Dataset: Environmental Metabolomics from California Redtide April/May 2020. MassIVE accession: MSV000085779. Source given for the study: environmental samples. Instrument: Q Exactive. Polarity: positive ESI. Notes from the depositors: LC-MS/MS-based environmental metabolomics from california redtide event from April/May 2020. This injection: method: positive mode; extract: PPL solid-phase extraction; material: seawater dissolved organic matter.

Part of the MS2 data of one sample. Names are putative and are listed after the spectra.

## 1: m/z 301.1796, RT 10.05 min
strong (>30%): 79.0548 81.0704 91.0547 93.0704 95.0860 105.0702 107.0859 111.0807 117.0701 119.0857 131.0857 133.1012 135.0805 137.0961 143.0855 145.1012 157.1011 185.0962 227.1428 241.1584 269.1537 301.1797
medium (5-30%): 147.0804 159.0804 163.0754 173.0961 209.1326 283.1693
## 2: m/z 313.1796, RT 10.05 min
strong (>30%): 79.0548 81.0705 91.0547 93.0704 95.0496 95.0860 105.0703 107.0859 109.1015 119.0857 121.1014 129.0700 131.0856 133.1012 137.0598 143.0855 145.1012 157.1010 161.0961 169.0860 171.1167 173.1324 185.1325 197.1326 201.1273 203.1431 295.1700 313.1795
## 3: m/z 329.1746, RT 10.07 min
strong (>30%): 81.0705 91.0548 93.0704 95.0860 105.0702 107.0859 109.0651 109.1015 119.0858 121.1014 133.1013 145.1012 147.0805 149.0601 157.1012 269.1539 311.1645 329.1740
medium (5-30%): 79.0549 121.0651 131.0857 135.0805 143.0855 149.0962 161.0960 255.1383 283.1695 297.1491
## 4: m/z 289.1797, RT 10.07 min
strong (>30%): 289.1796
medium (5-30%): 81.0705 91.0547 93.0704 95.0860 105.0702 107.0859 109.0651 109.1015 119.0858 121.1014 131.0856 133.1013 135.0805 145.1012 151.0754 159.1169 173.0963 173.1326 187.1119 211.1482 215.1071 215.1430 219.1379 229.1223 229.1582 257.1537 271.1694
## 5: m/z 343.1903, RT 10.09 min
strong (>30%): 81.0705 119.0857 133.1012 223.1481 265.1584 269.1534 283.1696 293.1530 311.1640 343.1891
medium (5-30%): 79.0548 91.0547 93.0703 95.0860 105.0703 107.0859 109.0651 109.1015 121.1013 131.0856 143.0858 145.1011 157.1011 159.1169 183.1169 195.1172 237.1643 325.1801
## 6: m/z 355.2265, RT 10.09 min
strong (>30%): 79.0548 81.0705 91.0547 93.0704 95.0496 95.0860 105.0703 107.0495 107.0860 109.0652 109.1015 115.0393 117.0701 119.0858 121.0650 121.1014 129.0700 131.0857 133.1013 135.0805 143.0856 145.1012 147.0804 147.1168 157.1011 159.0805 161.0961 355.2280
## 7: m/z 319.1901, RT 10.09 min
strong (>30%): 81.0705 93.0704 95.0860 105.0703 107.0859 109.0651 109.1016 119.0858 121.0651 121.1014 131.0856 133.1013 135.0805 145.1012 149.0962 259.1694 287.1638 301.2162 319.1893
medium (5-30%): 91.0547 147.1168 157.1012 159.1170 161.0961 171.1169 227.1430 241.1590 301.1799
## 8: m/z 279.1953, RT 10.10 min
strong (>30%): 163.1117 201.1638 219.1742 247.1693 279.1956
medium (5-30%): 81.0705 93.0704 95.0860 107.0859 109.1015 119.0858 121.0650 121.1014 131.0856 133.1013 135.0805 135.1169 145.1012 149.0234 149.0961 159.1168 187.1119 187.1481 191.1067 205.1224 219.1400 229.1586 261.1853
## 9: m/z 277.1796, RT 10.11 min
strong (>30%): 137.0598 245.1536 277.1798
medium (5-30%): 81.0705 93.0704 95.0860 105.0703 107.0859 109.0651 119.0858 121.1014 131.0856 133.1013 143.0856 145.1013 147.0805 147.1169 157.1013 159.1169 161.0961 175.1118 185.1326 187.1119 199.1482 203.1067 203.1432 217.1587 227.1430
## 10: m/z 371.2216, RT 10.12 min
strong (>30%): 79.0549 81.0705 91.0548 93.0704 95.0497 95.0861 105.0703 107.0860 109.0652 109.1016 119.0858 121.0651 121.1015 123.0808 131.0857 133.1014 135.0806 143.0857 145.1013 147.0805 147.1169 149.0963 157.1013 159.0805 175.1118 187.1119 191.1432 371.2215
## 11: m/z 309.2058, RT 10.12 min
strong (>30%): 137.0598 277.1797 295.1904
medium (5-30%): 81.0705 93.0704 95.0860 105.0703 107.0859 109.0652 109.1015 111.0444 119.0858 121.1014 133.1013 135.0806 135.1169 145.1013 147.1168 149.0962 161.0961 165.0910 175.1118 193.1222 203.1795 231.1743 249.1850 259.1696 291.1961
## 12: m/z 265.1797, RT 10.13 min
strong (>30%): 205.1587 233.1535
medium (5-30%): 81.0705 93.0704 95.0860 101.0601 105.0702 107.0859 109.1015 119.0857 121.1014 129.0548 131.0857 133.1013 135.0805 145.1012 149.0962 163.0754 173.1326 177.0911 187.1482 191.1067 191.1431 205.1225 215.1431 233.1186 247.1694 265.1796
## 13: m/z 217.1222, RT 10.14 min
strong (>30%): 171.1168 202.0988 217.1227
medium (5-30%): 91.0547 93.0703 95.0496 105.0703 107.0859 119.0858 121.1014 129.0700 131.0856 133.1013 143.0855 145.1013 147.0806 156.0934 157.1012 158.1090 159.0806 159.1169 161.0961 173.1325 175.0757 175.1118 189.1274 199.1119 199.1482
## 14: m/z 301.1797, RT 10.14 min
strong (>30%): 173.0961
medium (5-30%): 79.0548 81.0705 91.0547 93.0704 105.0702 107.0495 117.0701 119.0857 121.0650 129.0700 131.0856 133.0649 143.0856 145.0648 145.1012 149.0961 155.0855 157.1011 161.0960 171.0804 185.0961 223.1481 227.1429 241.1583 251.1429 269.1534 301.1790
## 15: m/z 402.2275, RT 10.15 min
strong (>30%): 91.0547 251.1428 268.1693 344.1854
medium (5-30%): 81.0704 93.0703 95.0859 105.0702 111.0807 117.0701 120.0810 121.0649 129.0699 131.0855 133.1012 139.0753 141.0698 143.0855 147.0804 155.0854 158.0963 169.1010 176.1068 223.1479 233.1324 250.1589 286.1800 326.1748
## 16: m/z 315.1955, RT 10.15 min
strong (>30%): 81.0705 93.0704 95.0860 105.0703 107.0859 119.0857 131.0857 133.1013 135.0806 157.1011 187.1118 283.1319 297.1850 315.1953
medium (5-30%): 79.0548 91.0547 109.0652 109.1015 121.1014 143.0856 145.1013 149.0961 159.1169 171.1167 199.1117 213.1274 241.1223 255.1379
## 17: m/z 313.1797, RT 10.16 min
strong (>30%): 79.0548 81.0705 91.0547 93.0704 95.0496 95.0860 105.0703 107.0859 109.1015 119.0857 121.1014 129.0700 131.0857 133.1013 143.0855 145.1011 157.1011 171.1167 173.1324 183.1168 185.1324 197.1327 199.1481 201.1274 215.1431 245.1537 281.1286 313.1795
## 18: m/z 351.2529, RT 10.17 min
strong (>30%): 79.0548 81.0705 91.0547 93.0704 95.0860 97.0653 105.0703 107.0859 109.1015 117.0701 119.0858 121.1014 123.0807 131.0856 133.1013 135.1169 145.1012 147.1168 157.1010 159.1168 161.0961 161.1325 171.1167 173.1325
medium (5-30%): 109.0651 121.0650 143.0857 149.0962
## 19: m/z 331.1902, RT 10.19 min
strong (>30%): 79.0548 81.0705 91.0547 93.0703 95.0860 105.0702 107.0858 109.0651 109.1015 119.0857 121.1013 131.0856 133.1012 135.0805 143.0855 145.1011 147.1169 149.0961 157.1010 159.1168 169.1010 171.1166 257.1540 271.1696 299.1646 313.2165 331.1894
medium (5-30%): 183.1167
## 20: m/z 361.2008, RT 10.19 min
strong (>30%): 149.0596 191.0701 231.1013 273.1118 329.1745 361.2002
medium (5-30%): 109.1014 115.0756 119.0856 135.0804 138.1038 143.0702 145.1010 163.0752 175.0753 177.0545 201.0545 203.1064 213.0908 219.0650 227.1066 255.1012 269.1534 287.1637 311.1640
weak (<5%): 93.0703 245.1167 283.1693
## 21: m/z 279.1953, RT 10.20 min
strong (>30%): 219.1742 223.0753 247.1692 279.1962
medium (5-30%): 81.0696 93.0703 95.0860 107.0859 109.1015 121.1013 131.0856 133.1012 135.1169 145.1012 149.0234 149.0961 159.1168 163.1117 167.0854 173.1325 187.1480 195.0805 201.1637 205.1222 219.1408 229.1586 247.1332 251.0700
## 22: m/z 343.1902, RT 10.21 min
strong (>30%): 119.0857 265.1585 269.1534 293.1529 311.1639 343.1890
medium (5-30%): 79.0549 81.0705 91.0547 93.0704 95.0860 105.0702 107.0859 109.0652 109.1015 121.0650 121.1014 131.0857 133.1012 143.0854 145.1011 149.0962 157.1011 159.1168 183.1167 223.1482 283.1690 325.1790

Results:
1 (301.1796): Ion formula C19H25O3+; adduct and structure open.
Peak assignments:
m/z 301.1797 C19H25O3+ (precursor)
m/z 283.1693 C19H23O2+ (H2O lost)
m/z 269.1537 C18H21O2+ (CH4O lost)
m/z 241.1584 C17H21O+ (C2H4O2 lost)
m/z 227.1428 C16H19O+ (C3H6O2 lost)
m/z 209.1326 C16H17+ (C3H8O3 lost)
m/z 185.0962 C13H13O+ (C6H12O2 lost)
m/z 173.0961 C12H13O+ (C7H12O2 lost)
m/z 163.0754 C10H11O2+ (C9H14O lost)
m/z 159.0804 C11H11O+ (C8H14O2 lost)
m/z 157.1011 C12H13+ (C7H12O3 lost)
m/z 147.0804 C10H11O+ (C9H14O2 lost)
m/z 143.0855 C11H11+ (C8H14O3 lost)
m/z 137.0961 C9H13O+ (C10H12O2 lost)
m/z 119.0857 C9H11+ (C10H14O3 lost)
m/z 117.0701 C9H9+ (C10H16O3 lost)
m/z 111.0807 C7H11O+ (C12H14O2 lost)
m/z 107.0859 C8H11+ (C11H14O3 lost)
m/z 105.0702 C8H9+ (C11H16O3 lost)
m/z 95.0860 C7H11+
m/z 93.0704 C7H9+
m/z 91.0547 C7H7+
m/z 81.0704 C6H9+
m/z 79.0548 C6H7+
2 (313.1796): Ion formula C20H25O3+; adduct and structure open. (p = 1.00).
Peak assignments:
m/z 313.1795 C20H25O3+ (precursor)
m/z 295.1700 C20H23O2+ (H2O lost)
m/z 203.1431 C14H19O+ (C6H6O2 lost)
m/z 201.1273 C14H17O+ (C6H8O2 lost)
m/z 197.1326 C15H17+ (C5H8O3 lost)
m/z 185.1325 C14H17+ (C6H8O3 lost)
m/z 173.1324 C13H17+ (C7H8O3 lost)
m/z 171.1167 C13H15+ (C7H10O3 lost)
m/z 169.0860 C9H13O3+ (C11H12 lost)
m/z 161.0961 C11H13O+ (C9H12O2 lost)
m/z 157.1010 C12H13+ (C8H12O3 lost)
m/z 143.0855 C11H11+ (C9H14O3 lost)
m/z 137.0598 C8H9O2+ (C12H16O lost)
m/z 129.0700 C10H9+ (C10H16O3 lost)
m/z 119.0857 C9H11+ (C11H14O3 lost)
m/z 109.1015 C8H13+
m/z 107.0859 C8H11+
m/z 105.0703 C8H9+
m/z 95.0860 C7H11+
m/z 95.0496 C6H7O+
m/z 93.0704 C7H9+
m/z 91.0547 C7H7+
m/z 81.0705 C6H9+
m/z 79.0548 C6H7+
3 (329.1746): Ion formula C20H25O4+; adduct and structure open. (p = 1.00).
Peak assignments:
m/z 329.1740 C20H25O4+ (precursor)
m/z 311.1645 C20H23O3+ (H2O lost)
m/z 297.1491 C19H21O3+ (CH4O lost)
m/z 283.1695 C19H23O2+ (CH2O2 lost)
m/z 269.1539 C18H21O2+ (C2H4O2 lost)
m/z 255.1383 C17H19O2+ (C3H6O2 lost)
m/z 161.0960 C11H13O+ (C9H12O3 lost)
m/z 157.1012 C12H13+ (C8H12O4 lost)
m/z 149.0962 C10H13O+ (C10H12O3 lost)
m/z 149.0601 C9H9O2+ (C11H16O2 lost)
m/z 147.0805 C10H11O+ (C10H14O3 lost)
m/z 143.0855 C11H11+ (C9H14O4 lost)
m/z 121.0651 C8H9O+
m/z 119.0858 C9H11+
m/z 109.1015 C8H13+
m/z 109.0651 C7H9O+
m/z 107.0859 C8H11+
m/z 105.0702 C8H9+
m/z 95.0860 C7H11+
m/z 93.0704 C7H9+
m/z 91.0548 C7H7+
m/z 81.0705 C6H9+
m/z 79.0549 C6H7+
4 (289.1797): Ion formula C18H25O3+; adduct and structure open. (p = 0.99).
Peak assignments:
m/z 289.1796 C18H25O3+ (precursor)
m/z 271.1694 C18H23O2+ (H2O lost)
m/z 257.1537 C17H21O2+ (CH4O lost)
m/z 229.1582 C16H21O+ (C2H4O2 lost)
m/z 229.1223 C15H17O2+ (C3H8O lost)
m/z 219.1379 C14H19O2+ (C4H6O lost)
m/z 215.1430 C15H19O+ (C3H6O2 lost)
m/z 215.1071 C14H15O2+ (C4H10O lost)
m/z 211.1482 C16H19+ (C2H6O3 lost)
m/z 187.1119 C13H15O+ (C5H10O2 lost)
m/z 173.1326 C13H17+ (C5H8O3 lost)
m/z 173.0963 C12H13O+ (C6H12O2 lost)
m/z 159.1169 C12H15+ (C6H10O3 lost)
m/z 151.0754 C9H11O2+ (C9H14O lost)
m/z 119.0858 C9H11+ (C9H14O3 lost)
m/z 109.1015 C8H13+ (C10H12O3 lost)
m/z 109.0651 C7H9O+ (C11H16O2 lost)
m/z 107.0859 C8H11+ (C10H14O3 lost)
m/z 105.0702 C8H9+ (C10H16O3 lost)
m/z 95.0860 C7H11+ (C11H14O3 lost)
m/z 93.0704 C7H9+ (C11H16O3 lost)
m/z 91.0547 C7H7+ (C11H18O3 lost)
m/z 81.0705 C6H9+
5 (343.1903): Ion formula C21H27O4+; adduct and structure open. (p = 1.00).
Peak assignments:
m/z 343.1891 C21H27O4+ (precursor)
m/z 325.1801 C21H25O3+ (H2O lost)
m/z 311.1640 C20H23O3+ (CH4O lost)
m/z 293.1530 C20H21O2+ (CH6O2 lost)
m/z 283.1696 C19H23O2+ (C2H4O2 lost)
m/z 269.1534 C18H21O2+ (C3H6O2 lost)
m/z 265.1584 C19H21O+ (C2H6O3 lost)
m/z 237.1643 C18H21+ (C3H6O4 lost)
m/z 223.1481 C17H19+ (C4H8O4 lost)
m/z 195.1172 C15H15+ (C6H12O4 lost)
m/z 183.1169 C14H15+ (C7H12O4 lost)
m/z 159.1169 C12H15+ (C9H12O4 lost)
m/z 157.1011 C12H13+ (C9H14O4 lost)
m/z 143.0858 C11H11+
m/z 119.0857 C9H11+
m/z 109.1015 C8H13+
m/z 109.0651 C7H9O+
m/z 107.0859 C8H11+
m/z 105.0703 C8H9+
m/z 95.0860 C7H11+
m/z 93.0703 C7H9+
m/z 91.0547 C7H7+
m/z 81.0705 C6H9+
m/z 79.0548 C6H7+
6 (355.2265): Ion formula C23H31O3+; adduct and structure open.
Peak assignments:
m/z 355.2280 C23H31O3+ (precursor)
m/z 161.0961 C11H13O+ (C12H18O2 lost)
m/z 159.0805 C11H11O+ (C12H20O2 lost)
m/z 157.1011 C12H13+ (C11H18O3 lost)
m/z 147.1168 C11H15+
m/z 147.0804 C10H11O+
m/z 143.0856 C11H11+
m/z 129.0700 C10H9+
m/z 121.0650 C8H9O+
m/z 119.0858 C9H11+
m/z 117.0701 C9H9+
m/z 115.0393 C5H7O3+
m/z 109.1015 C8H13+
m/z 109.0652 C7H9O+
m/z 107.0860 C8H11+
m/z 107.0495 C7H7O+
m/z 105.0703 C8H9+
m/z 95.0860 C7H11+
m/z 95.0496 C6H7O+
m/z 93.0704 C7H9+
m/z 91.0547 C7H7+
m/z 81.0705 C6H9+
m/z 79.0548 C6H7+
7 (319.1901): Ion formula C19H27O4+; adduct and structure open. (p = 1.00).
Peak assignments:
m/z 319.1893 C19H27O4+ (precursor)
m/z 301.1799 C19H25O3+ (H2O lost)
m/z 287.1638 C18H23O3+ (CH4O lost)
m/z 259.1694 C17H23O2+ (C2H4O2 lost)
m/z 241.1590 C17H21O+ (C2H6O3 lost)
m/z 227.1430 C16H19O+ (C3H8O3 lost)
m/z 171.1169 C13H15+ (C6H12O4 lost)
m/z 161.0961 C11H13O+ (C8H14O3 lost)
m/z 159.1170 C12H15+ (C7H12O4 lost)
m/z 157.1012 C12H13+ (C7H14O4 lost)
m/z 149.0962 C10H13O+ (C9H14O3 lost)
m/z 147.1168 C11H15+ (C8H12O4 lost)
m/z 121.0651 C8H9O+ (C11H18O3 lost)
m/z 119.0858 C9H11+
m/z 109.1016 C8H13+
m/z 109.0651 C7H9O+
m/z 107.0859 C8H11+
m/z 105.0703 C8H9+
m/z 95.0860 C7H11+
m/z 93.0704 C7H9+
m/z 91.0547 C7H7+
m/z 81.0705 C6H9+
8 (279.1953): Ion formula C17H27O3+; adduct and structure open.
Peak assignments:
m/z 279.1956 C17H27O3+ (precursor)
m/z 261.1853 C17H25O2+ (H2O lost)
m/z 247.1693 C16H23O2+ (CH4O lost)
m/z 229.1586 C16H21O+ (CH6O2 lost)
m/z 219.1742 C15H23O+ (C2H4O2 lost)
m/z 205.1224 C13H17O2+ (C4H10O lost)
m/z 201.1638 C15H21+ (C2H6O3 lost)
m/z 191.1067 C12H15O2+ (C5H12O lost)
m/z 187.1481 C14H19+ (C3H8O3 lost)
m/z 163.1117 C11H15O+ (C6H12O2 lost)
m/z 159.1168 C12H15+ (C5H12O3 lost)
m/z 149.0961 C10H13O+ (C7H14O2 lost)
m/z 135.1169 C10H15+ (C7H12O3 lost)
m/z 121.0650 C8H9O+ (C9H18O2 lost)
m/z 119.0858 C9H11+ (C8H16O3 lost)
m/z 109.1015 C8H13+ (C9H14O3 lost)
m/z 107.0859 C8H11+ (C9H16O3 lost)
m/z 95.0860 C7H11+ (C10H16O3 lost)
m/z 93.0704 C7H9+ (C10H18O3 lost)
m/z 81.0705 C6H9+ (C11H18O3 lost)
9 (277.1796): Ion formula C17H25O3+; adduct and structure open.
Peak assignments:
m/z 277.1798 C17H25O3+ (precursor)
m/z 245.1536 C16H21O2+ (CH4O lost)
m/z 227.1430 C16H19O+ (CH6O2 lost)
m/z 217.1587 C15H21O+ (C2H4O2 lost)
m/z 203.1432 C14H19O+ (C3H6O2 lost)
m/z 203.1067 C13H15O2+ (C4H10O lost)
m/z 199.1482 C15H19+ (C2H6O3 lost)
m/z 187.1119 C13H15O+ (C4H10O2 lost)
m/z 185.1326 C14H17+ (C3H8O3 lost)
m/z 175.1118 C12H15O+ (C5H10O2 lost)
m/z 161.0961 C11H13O+ (C6H12O2 lost)
m/z 159.1169 C12H15+ (C5H10O3 lost)
m/z 157.1013 C12H13+ (C5H12O3 lost)
m/z 147.1169 C11H15+ (C6H10O3 lost)
m/z 147.0805 C10H11O+ (C7H14O2 lost)
m/z 143.0856 C11H11+ (C6H14O3 lost)
m/z 137.0598 C8H9O2+ (C9H16O lost)
m/z 119.0858 C9H11+ (C8H14O3 lost)
m/z 109.0651 C7H9O+ (C10H16O2 lost)
m/z 107.0859 C8H11+ (C9H14O3 lost)
m/z 105.0703 C8H9+ (C9H16O3 lost)
m/z 95.0860 C7H11+ (C10H14O3 lost)
m/z 93.0704 C7H9+ (C10H16O3 lost)
m/z 81.0705 C6H9+ (C11H16O3 lost)
10 (371.2216): Ion formula C23H31O4+; adduct and structure open. (p = 1.00).
Peak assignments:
m/z 371.2215 C23H31O4+ (precursor)
m/z 191.1432 C13H19O+ (C10H12O3 lost)
m/z 187.1119 C13H15O+ (C10H16O3 lost)
m/z 175.1118 C12H15O+ (C11H16O3 lost)
m/z 159.0805 C11H11O+
m/z 157.1013 C12H13+
m/z 149.0963 C10H13O+
m/z 147.1169 C11H15+
m/z 147.0805 C10H11O+
m/z 143.0857 C11H11+
m/z 123.0808 C8H11O+
m/z 121.0651 C8H9O+
m/z 119.0858 C9H11+
m/z 109.1016 C8H13+
m/z 109.0652 C7H9O+
m/z 107.0860 C8H11+
m/z 105.0703 C8H9+
m/z 95.0861 C7H11+
m/z 95.0497 C6H7O+
m/z 93.0704 C7H9+
m/z 91.0548 C7H7+
m/z 81.0705 C6H9+
m/z 79.0549 C6H7+
11 (309.2058): Ion formula C18H29O4+; adduct and structure open.
Peak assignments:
m/z 295.1904 C17H27O4+ (CH2 lost)
m/z 291.1961 C18H27O3+ (H2O lost)
m/z 277.1797 C17H25O3+ (CH4O lost)
m/z 259.1696 C17H23O2+ (CH6O2 lost)
m/z 249.1850 C16H25O2+ (C2H4O2 lost)
m/z 231.1743 C16H23O+ (C2H6O3 lost)
m/z 203.1795 C15H23+ (C3H6O4 lost)
m/z 193.1222 C12H17O2+ (C6H12O2 lost)
m/z 175.1118 C12H15O+ (C6H14O3 lost)
m/z 165.0910 C10H13O2+ (C8H16O2 lost)
m/z 161.0961 C11H13O+ (C7H16O3 lost)
m/z 149.0962 C10H13O+ (C8H16O3 lost)
m/z 147.1168 C11H15+ (C7H14O4 lost)
m/z 137.0598 C8H9O2+ (C10H20O2 lost)
m/z 135.1169 C10H15+ (C8H14O4 lost)
m/z 119.0858 C9H11+ (C9H18O4 lost)
m/z 111.0444 C6H7O2+ (C12H22O2 lost)
m/z 109.1015 C8H13+
m/z 109.0652 C7H9O+
m/z 107.0859 C8H11+
m/z 105.0703 C8H9+
m/z 95.0860 C7H11+
m/z 93.0704 C7H9+
m/z 81.0705 C6H9+
12 (265.1797): C16H25O3+; most likely C16H24O3 as [M+H]+. No structure assigned. (p = 0.88).
Peak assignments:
m/z 265.1796 C16H25O3+ (precursor)
m/z 247.1694 C16H23O2+ (H2O lost)
m/z 233.1535 C15H21O2+ (CH4O lost)
m/z 215.1431 C15H19O+ (CH6O2 lost)
m/z 205.1587 C14H21O+ (C2H4O2 lost)
m/z 205.1225 C13H17O2+ (C3H8O lost)
m/z 191.1431 C13H19O+ (C3H6O2 lost)
m/z 191.1067 C12H15O2+ (C4H10O lost)
m/z 187.1482 C14H19+ (C2H6O3 lost)
m/z 177.0911 C11H13O2+ (C5H12O lost)
m/z 173.1326 C13H17+ (C3H8O3 lost)
m/z 163.0754 C10H11O2+ (C6H14O lost)
m/z 149.0962 C10H13O+ (C6H12O2 lost)
m/z 129.0548 C6H9O3+ (C10H16 lost)
m/z 119.0857 C9H11+ (C7H14O3 lost)
m/z 109.1015 C8H13+ (C8H12O3 lost)
m/z 107.0859 C8H11+ (C8H14O3 lost)
m/z 105.0702 C8H9+ (C8H16O3 lost)
m/z 101.0601 C5H9O2+ (C11H16O lost)
m/z 95.0860 C7H11+ (C9H14O3 lost)
m/z 93.0704 C7H9+ (C9H16O3 lost)
m/z 81.0705 C6H9+ (C10H16O3 lost)
13 (217.1222): Ion formula C14H17O2+; adduct and structure open.
Peak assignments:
m/z 217.1227 C14H17O2+ (precursor)
m/z 202.0988 C13H14O2+•
m/z 199.1119 C14H15O+ (H2O lost)
m/z 189.1274 C13H17O+ (CO lost)
m/z 175.1118 C12H15O+ (C2H2O lost)
m/z 175.0757 C11H11O2+ (C3H6 lost)
m/z 173.1325 C13H17+ (CO2 lost)
m/z 171.1168 C13H15+ (CH2O2 lost)
m/z 161.0961 C11H13O+ (C3H4O lost)
m/z 159.1169 C12H15+ (C2H2O2 lost)
m/z 159.0806 C11H11O+ (C3H6O lost)
m/z 157.1012 C12H13+ (C2H4O2 lost)
m/z 156.0934 C12H12+•
m/z 147.0806 C10H11O+ (C4H6O lost)
m/z 143.0855 C11H11+ (C3H6O2 lost)
m/z 129.0700 C10H9+ (C4H8O2 lost)
m/z 119.0858 C9H11+ (C5H6O2 lost)
m/z 107.0859 C8H11+ (C6H6O2 lost)
m/z 105.0703 C8H9+ (C6H8O2 lost)
m/z 95.0496 C6H7O+ (C8H10O lost)
m/z 93.0703 C7H9+ (C7H8O2 lost)
m/z 91.0547 C7H7+ (C7H10O2 lost)
14 (301.1797): Ion formula C19H25O3+; adduct and structure open.
Peak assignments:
m/z 301.1790 C19H25O3+ (precursor)
m/z 269.1534 C18H21O2+ (CH4O lost)
m/z 251.1429 C18H19O+ (CH6O2 lost)
m/z 241.1583 C17H21O+ (C2H4O2 lost)
m/z 227.1429 C16H19O+ (C3H6O2 lost)
m/z 223.1481 C17H19+ (C2H6O3 lost)
m/z 185.0961 C13H13O+ (C6H12O2 lost)
m/z 173.0961 C12H13O+ (C7H12O2 lost)
m/z 171.0804 C12H11O+ (C7H14O2 lost)
m/z 161.0960 C11H13O+ (C8H12O2 lost)
m/z 157.1011 C12H13+ (C7H12O3 lost)
m/z 155.0855 C12H11+ (C7H14O3 lost)
m/z 149.0961 C10H13O+ (C9H12O2 lost)
m/z 145.0648 C10H9O+ (C9H16O2 lost)
m/z 143.0856 C11H11+ (C8H14O3 lost)
m/z 133.0649 C9H9O+ (C10H16O2 lost)
m/z 129.0700 C10H9+ (C9H16O3 lost)
m/z 121.0650 C8H9O+ (C11H16O2 lost)
m/z 119.0857 C9H11+ (C10H14O3 lost)
m/z 117.0701 C9H9+ (C10H16O3 lost)
m/z 107.0495 C7H7O+ (C12H18O2 lost)
m/z 105.0702 C8H9+ (C11H16O3 lost)
m/z 93.0704 C7H9+
m/z 91.0547 C7H7+
m/z 81.0705 C6H9+
m/z 79.0548 C6H7+
15 (402.2275): Ion formula C23H32NO5+; adduct and structure open. (p = 0.95).
Peak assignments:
m/z 344.1854 C20H26NO4+ (C3H6O lost)
m/z 326.1748 C20H24NO3+ (C3H8O2 lost)
m/z 286.1800 C18H24NO2+ (C5H8O3 lost)
m/z 268.1693 C18H22NO+ (C5H10O4 lost)
m/z 251.1428 C18H19O+ (C5H13NO4 lost)
m/z 250.1589 C18H20N+ (C5H12O5 lost)
m/z 223.1479 C17H19+ (C6H13NO5 lost)
m/z 176.1068 C11H14NO+
m/z 169.1010 C13H13+
m/z 158.0963 C11H12N+
m/z 155.0854 C12H11+
m/z 147.0804 C10H11O+
m/z 143.0855 C11H11+
m/z 141.0698 C11H9+
m/z 139.0753 C8H11O2+
m/z 129.0699 C10H9+
m/z 121.0649 C8H9O+
m/z 120.0810 C8H10N+
m/z 117.0701 C9H9+
m/z 111.0807 C7H11O+
m/z 105.0702 C8H9+
m/z 95.0859 C7H11+
m/z 93.0703 C7H9+
m/z 91.0547 C7H7+
m/z 81.0704 C6H9+
16 (315.1955): Ion formula C20H27O3+; adduct and structure open. (p = 1.00).
Possible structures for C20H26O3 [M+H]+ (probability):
4-Oxoretinoic acid, CC(C=CC1=C(C)C(=O)CCC1(C)C)=CC=CC(C)=CC(=O)O (16%)
not listed (84%)
Peak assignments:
m/z 315.1953 C20H27O3+ (precursor)
m/z 297.1850 C20H25O2+ (H2O lost)
m/z 255.1379 C17H19O2+ (C3H8O lost)
m/z 241.1223 C16H17O2+ (C4H10O lost)
m/z 213.1274 C15H17O+ (C5H10O2 lost)
m/z 199.1117 C14H15O+ (C6H12O2 lost)
m/z 187.1118 C13H15O+ (C7H12O2 lost)
m/z 171.1167 C13H15+ (C7H12O3 lost)
m/z 159.1169 C12H15+ (C8H12O3 lost)
m/z 157.1011 C12H13+ (C8H14O3 lost)
m/z 149.0961 C10H13O+ (C10H14O2 lost)
m/z 143.0856 C11H11+ (C9H16O3 lost)
m/z 119.0857 C9H11+ (C11H16O3 lost)
m/z 109.1015 C8H13+
m/z 109.0652 C7H9O+
m/z 107.0859 C8H11+
m/z 105.0703 C8H9+
m/z 95.0860 C7H11+
m/z 93.0704 C7H9+
m/z 91.0547 C7H7+
m/z 81.0705 C6H9+
m/z 79.0548 C6H7+
17 (313.1797): Ion formula C20H25O3+; adduct and structure open. (p = 1.00).
Peak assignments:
m/z 313.1795 C20H25O3+ (precursor)
m/z 245.1537 C16H21O2+ (C4H4O lost)
m/z 215.1431 C15H19O+ (C5H6O2 lost)
m/z 201.1274 C14H17O+ (C6H8O2 lost)
m/z 199.1481 C15H19+ (C5H6O3 lost)
m/z 197.1327 C15H17+ (C5H8O3 lost)
m/z 185.1324 C14H17+ (C6H8O3 lost)
m/z 183.1168 C14H15+ (C6H10O3 lost)
m/z 173.1324 C13H17+ (C7H8O3 lost)
m/z 171.1167 C13H15+ (C7H10O3 lost)
m/z 157.1011 C12H13+ (C8H12O3 lost)
m/z 143.0855 C11H11+ (C9H14O3 lost)
m/z 129.0700 C10H9+ (C10H16O3 lost)
m/z 119.0857 C9H11+ (C11H14O3 lost)
m/z 109.1015 C8H13+
m/z 107.0859 C8H11+
m/z 105.0703 C8H9+
m/z 95.0860 C7H11+
m/z 95.0496 C6H7O+
m/z 93.0704 C7H9+
m/z 91.0547 C7H7+
m/z 81.0705 C6H9+
m/z 79.0548 C6H7+
18 (351.2529): C21H35O4+; most likely C21H34O4 as [M+H]+. No structure assigned. (p = 0.94).
Peak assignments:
m/z 173.1325 C13H17+ (C8H18O4 lost)
m/z 171.1167 C13H15+ (C8H20O4 lost)
m/z 161.1325 C12H17+ (C9H18O4 lost)
m/z 161.0961 C11H13O+ (C10H22O3 lost)
m/z 159.1168 C12H15+ (C9H20O4 lost)
m/z 157.1010 C12H13+ (C9H22O4 lost)
m/z 149.0962 C10H13O+
m/z 147.1168 C11H15+
m/z 143.0857 C11H11+
m/z 135.1169 C10H15+
m/z 123.0807 C8H11O+
m/z 121.0650 C8H9O+
m/z 119.0858 C9H11+
m/z 117.0701 C9H9+
m/z 109.1015 C8H13+
m/z 109.0651 C7H9O+
m/z 107.0859 C8H11+
m/z 105.0703 C8H9+
m/z 97.0653 C6H9O+
m/z 95.0860 C7H11+
m/z 93.0704 C7H9+
m/z 91.0547 C7H7+
m/z 81.0705 C6H9+
m/z 79.0548 C6H7+
19 (331.1902): Ion formula C20H27O4+; adduct and structure open.
Peak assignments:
m/z 331.1894 C20H27O4+ (precursor)
m/z 299.1646 C19H23O3+ (CH4O lost)
m/z 271.1696 C18H23O2+ (C2H4O2 lost)
m/z 257.1540 C17H21O2+ (C3H6O2 lost)
m/z 183.1167 C14H15+ (C6H12O4 lost)
m/z 171.1166 C13H15+ (C7H12O4 lost)
m/z 169.1010 C13H13+ (C7H14O4 lost)
m/z 159.1168 C12H15+ (C8H12O4 lost)
m/z 157.1010 C12H13+ (C8H14O4 lost)
m/z 149.0961 C10H13O+ (C10H14O3 lost)
m/z 147.1169 C11H15+ (C9H12O4 lost)
m/z 143.0855 C11H11+ (C9H16O4 lost)
m/z 119.0857 C9H11+
m/z 109.1015 C8H13+
m/z 109.0651 C7H9O+
m/z 107.0858 C8H11+
m/z 105.0702 C8H9+
m/z 95.0860 C7H11+
m/z 93.0703 C7H9+
m/z 91.0547 C7H7+
m/z 81.0705 C6H9+
m/z 79.0548 C6H7+
20 (361.2008): Ion formula C21H29O5+; adduct and structure open. (p = 1.00).
Peak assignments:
m/z 361.2002 C21H29O5+ (precursor)
m/z 329.1745 C20H25O4+ (CH4O lost)
m/z 311.1640 C20H23O3+ (CH6O2 lost)
m/z 287.1637 C18H23O3+ (C3H6O2 lost)
m/z 283.1693 C19H23O2+ (C2H6O3 lost)
m/z 273.1118 C16H17O4+ (C5H12O lost)
m/z 269.1534 C18H21O2+ (C3H8O3 lost)
m/z 245.1167 C15H17O3+ (C6H12O2 lost)
m/z 231.1013 C14H15O3+ (C7H14O2 lost)
m/z 227.1066 C15H15O2+ (C6H14O3 lost)
m/z 219.0650 C12H11O4+ (C9H18O lost)
m/z 213.0908 C14H13O2+ (C7H16O3 lost)
m/z 203.1064 C13H15O2+ (C8H14O3 lost)
m/z 201.0545 C12H9O3+ (C9H20O2 lost)
m/z 191.0701 C11H11O3+ (C10H18O2 lost)
m/z 177.0545 C10H9O3+ (C11H20O2 lost)
m/z 175.0753 C11H11O2+ (C10H18O3 lost)
m/z 163.0752 C10H11O2+ (C11H18O3 lost)
m/z 149.0596 C9H9O2+
m/z 143.0702 C7H11O3+
m/z 119.0856 C9H11+
m/z 115.0756 C6H11O2+
m/z 109.1014 C8H13+
m/z 93.0703 C7H9+
21 (279.1953): Ion formula C17H27O3+; adduct and structure open. (p = 1.00).
Peak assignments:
m/z 279.1962 C17H27O3+ (precursor)
m/z 247.1692 C16H23O2+ (CH4O lost)
m/z 229.1586 C16H21O+ (CH6O2 lost)
m/z 219.1742 C15H23O+ (C2H4O2 lost)
m/z 205.1222 C13H17O2+ (C4H10O lost)
m/z 201.1637 C15H21+ (C2H6O3 lost)
m/z 187.1480 C14H19+ (C3H8O3 lost)
m/z 173.1325 C13H17+ (C4H10O3 lost)
m/z 163.1117 C11H15O+ (C6H12O2 lost)
m/z 159.1168 C12H15+ (C5H12O3 lost)
m/z 149.0961 C10H13O+ (C7H14O2 lost)
m/z 135.1169 C10H15+ (C7H12O3 lost)
m/z 109.1015 C8H13+ (C9H14O3 lost)
m/z 107.0859 C8H11+ (C9H16O3 lost)
m/z 95.0860 C7H11+ (C10H16O3 lost)
m/z 93.0703 C7H9+ (C10H18O3 lost)
m/z 81.0696 C6H9+ (C11H18O3 lost)
22 (343.1902): Ion formula C21H27O4+; adduct and structure open.
Peak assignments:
m/z 343.1890 C21H27O4+ (precursor)
m/z 311.1639 C20H23O3+ (CH4O lost)
m/z 293.1529 C20H21O2+ (CH6O2 lost)
m/z 283.1690 C19H23O2+ (C2H4O2 lost)
m/z 269.1534 C18H21O2+ (C3H6O2 lost)
m/z 265.1585 C19H21O+ (C2H6O3 lost)
m/z 223.1482 C17H19+ (C4H8O4 lost)
m/z 183.1167 C14H15+ (C7H12O4 lost)
m/z 159.1168 C12H15+ (C9H12O4 lost)
m/z 157.1011 C12H13+ (C9H14O4 lost)
m/z 149.0962 C10H13O+ (C11H14O3 lost)
m/z 143.0854 C11H11+
m/z 121.0650 C8H9O+
m/z 119.0857 C9H11+
m/z 109.1015 C8H13+
m/z 109.0652 C7H9O+
m/z 107.0859 C8H11+
m/z 105.0702 C8H9+
m/z 95.0860 C7H11+
m/z 93.0704 C7H9+
m/z 91.0547 C7H7+
m/z 81.0705 C6H9+
m/z 79.0549 C6H7+
